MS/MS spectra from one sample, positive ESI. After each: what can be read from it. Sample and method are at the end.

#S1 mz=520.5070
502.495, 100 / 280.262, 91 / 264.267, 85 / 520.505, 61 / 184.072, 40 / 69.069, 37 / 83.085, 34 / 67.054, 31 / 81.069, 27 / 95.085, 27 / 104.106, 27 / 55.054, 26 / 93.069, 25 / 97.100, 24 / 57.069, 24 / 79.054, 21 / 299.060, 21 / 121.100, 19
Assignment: Formula only (level 4): ion C34H66NO2+; adduct uncertain. Elutes at 1029 s.
Assigned peaks: 55.054 C4H7+ | 57.069 C4H9+ | 67.054 C5H7+ | 69.069 C5H9+ | 79.054 C6H7+ | 81.069 C6H9+ | 83.085 C6H11+ | 93.069 C7H9+ | 95.085 C7H11+ | 97.100 C7H13+ | 104.106 C5H14NO+ | 121.100 C9H13+ | 264.267 C18H34N+ | 280.262 C18H34NO+ | 502.495 C34H64NO+ (H2O lost) | 520.505 precursor

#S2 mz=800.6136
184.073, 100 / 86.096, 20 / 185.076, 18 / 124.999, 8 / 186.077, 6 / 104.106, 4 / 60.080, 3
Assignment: The ion is C45H87NO8P+. Elutes at 1049 s.
Assigned peaks: 86.096 C5H12N+ | 104.106 C5H14NO+ | 124.999 C2H6O4P+ | 184.073 C5H15NO4P+

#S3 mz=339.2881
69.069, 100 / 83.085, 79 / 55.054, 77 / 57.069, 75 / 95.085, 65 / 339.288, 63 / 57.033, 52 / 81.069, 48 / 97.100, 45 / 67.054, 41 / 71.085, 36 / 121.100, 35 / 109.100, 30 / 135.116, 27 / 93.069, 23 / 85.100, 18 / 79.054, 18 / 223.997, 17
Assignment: Likely formula C21H40O4 ([M+H-H2O]+, ion C21H39O3+). Class: Glycerolipids. Elutes at 1052 s.
Assigned peaks: 55.054 C4H7+ | 57.033 C3H5O+ | 57.069 C4H9+ | 67.054 C5H7+ | 69.069 C5H9+ | 71.085 C5H11+ | 79.054 C6H7+ | 81.069 C6H9+ | 83.085 C6H11+ | 85.100 C6H13+ | 93.069 C7H9+ | 95.085 C7H11+ | 97.100 C7H13+ | 109.100 C8H13+ | 121.100 C9H13+ | 135.116 C10H15+ | 339.288 precursor

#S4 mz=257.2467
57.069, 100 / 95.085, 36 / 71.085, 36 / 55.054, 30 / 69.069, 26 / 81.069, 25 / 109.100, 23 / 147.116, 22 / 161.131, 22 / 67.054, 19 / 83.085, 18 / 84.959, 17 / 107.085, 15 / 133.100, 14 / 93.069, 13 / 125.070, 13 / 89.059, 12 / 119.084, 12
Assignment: Likely formula C16H32O2 ([M+H]+, ion C16H33O2+). Class: Fatty Acyls. Elutes at 1195 s.
Assigned peaks: 55.054 C4H7+ | 57.069 C4H9+ | 67.054 C5H7+ | 69.069 C5H9+ | 71.085 C5H11+ | 81.069 C6H9+ | 83.085 C6H11+ | 93.069 C7H9+ | 95.085 C7H11+ | 107.085 C8H11+ | 109.100 C8H13+
Structure candidates for C16H32O2 [M+H]+, most likely first: Palmitic acid, CCCCCCCCCCCCCCCC(=O)O, p=0.28 | other, p=0.72

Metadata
Species: Homo sapiens
Acquired on: Orbitrap Fusion Lumos
Sample: material: plasma (NIST RM 8231 suite); extract: cold ethanol protein precipitation; method: C18 HSS T3, positive mode; group: suite 3 material C
Project: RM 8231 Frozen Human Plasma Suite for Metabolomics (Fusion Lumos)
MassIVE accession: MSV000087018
